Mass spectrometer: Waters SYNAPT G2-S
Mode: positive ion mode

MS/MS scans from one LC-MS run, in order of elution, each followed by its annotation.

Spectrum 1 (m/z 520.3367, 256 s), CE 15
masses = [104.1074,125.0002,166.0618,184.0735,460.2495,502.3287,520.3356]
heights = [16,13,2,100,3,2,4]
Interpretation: LPC 18:2, C26H50NO7P, [M+H]+; lysophosphatidylcholine by its class-specific fragments. Double-bond position and branching are not determined.
Peaks: 104.1074 = C5H14NO+; 125.0002 = C2H6O4P+; 184.0735 = C5H15NO4P+; 520.3356 = precursor

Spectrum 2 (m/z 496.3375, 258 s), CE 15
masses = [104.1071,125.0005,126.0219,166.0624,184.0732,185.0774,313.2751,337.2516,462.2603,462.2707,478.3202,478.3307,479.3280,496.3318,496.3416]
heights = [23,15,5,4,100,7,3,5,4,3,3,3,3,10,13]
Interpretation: [M+H]+ of LPC 16:0, C24H50NO7P (rule-based lipid annotation).
Peaks: 104.1071 = C5H14NO+; 125.0005 = C2H6O4P+; 184.0732 = C5H15NO4P+; 337.2516 = C17H38O4P+; 496.3416 = precursor

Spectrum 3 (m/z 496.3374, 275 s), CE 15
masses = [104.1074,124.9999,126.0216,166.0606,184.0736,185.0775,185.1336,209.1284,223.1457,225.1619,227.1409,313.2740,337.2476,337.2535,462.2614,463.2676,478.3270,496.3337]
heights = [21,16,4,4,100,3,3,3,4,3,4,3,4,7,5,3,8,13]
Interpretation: lysophosphatidylcholine; LPC 16:0; C24H50NO7P; [M+H]+.
Peaks: 104.1074 = C5H14NO+; 124.9999 = C2H6O4P+; 184.0736 = C5H15NO4P+; 478.3270 = C24H49NO6P+ (H2O lost)

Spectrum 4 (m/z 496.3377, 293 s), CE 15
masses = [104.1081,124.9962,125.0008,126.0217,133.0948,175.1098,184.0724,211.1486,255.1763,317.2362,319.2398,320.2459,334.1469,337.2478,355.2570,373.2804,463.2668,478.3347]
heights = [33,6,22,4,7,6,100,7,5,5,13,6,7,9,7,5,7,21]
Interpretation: Lipid: LPC 16:0 (C24H50NO7P, [M+H]+).
Peaks: 104.1081 = C5H14NO+; 125.0008 = C2H6O4P+; 184.0724 = C5H15NO4P+; 211.1486 = C16H19+; 255.1763 = C18H23O+; 319.2398 = C17H36O3P+

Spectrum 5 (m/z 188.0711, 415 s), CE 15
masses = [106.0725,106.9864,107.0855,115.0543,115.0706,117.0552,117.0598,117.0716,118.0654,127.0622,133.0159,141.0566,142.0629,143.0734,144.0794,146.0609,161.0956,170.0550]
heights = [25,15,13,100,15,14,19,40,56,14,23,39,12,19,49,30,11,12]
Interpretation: Ion formula C11H10NO2+; adduct and structure open. (p = 0.95).
Peaks: 115.0543 = C9H7+ (C2H3NO2 lost); 118.0654 = C8H8N+ (C3H2O2 lost); 141.0566 = C10H7N+•; 143.0734 = C10H9N+•; 146.0609 = C9H8NO+ (C2H2O lost)

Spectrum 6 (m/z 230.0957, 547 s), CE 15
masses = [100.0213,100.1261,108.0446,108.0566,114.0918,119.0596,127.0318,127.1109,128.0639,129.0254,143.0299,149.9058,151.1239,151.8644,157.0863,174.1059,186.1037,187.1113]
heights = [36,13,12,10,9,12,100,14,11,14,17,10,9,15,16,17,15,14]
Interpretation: Ion formula C9H16N3O2S+; adduct and structure open. (p = 0.95).
Peaks: 100.0213 = C4H6NS+; 108.0446 = C6H6NO+; 108.0566 = C5H6N3+; 114.0918 = C6H12NO+; 119.0596 = C7H7N2+; 127.0318 = C5H7N2S+; 151.1239 = C9H15N2+ (HNO2S lost); 174.1059 = C7H16N3S+ (C2O2 lost)

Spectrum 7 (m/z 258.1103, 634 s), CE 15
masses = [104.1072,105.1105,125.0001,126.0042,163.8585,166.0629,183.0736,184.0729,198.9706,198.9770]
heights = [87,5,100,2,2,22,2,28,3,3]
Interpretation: Ion formula C8H21NO6P+; adduct and structure open. Class: Glycerophospholipids. (p = 1.00).
Peaks: 104.1072 = C5H14NO+; 125.0001 = C2H6O4P+; 166.0629 = C5H13NO3P+ (C3H8O3 lost); 184.0729 = C5H15NO4P+ (C3H6O2 lost)

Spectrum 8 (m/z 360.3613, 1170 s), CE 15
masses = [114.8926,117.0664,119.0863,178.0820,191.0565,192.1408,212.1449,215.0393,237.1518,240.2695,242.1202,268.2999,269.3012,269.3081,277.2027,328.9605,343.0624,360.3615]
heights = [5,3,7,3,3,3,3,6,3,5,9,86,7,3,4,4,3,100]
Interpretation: Cetalkonium, CCCCCCCCCCCCCCCC[N+](C)(C)Cc1ccccc1 or a close isomer (C25H46N, [M]+). Class: Benzene and substituted derivatives. (p = 0.94).
Peaks: 119.0863 = C9H11+; 240.2695 = C16H34N+; 268.2999 = C18H38N+ (C7H8 lost); 360.3615 = precursor
Candidates for C25H46N [M]+, with the chance of each: Cetalkonium, CCCCCCCCCCCCCCCC[N+](C)(C)Cc1ccccc1 (43%); none of these (57%)
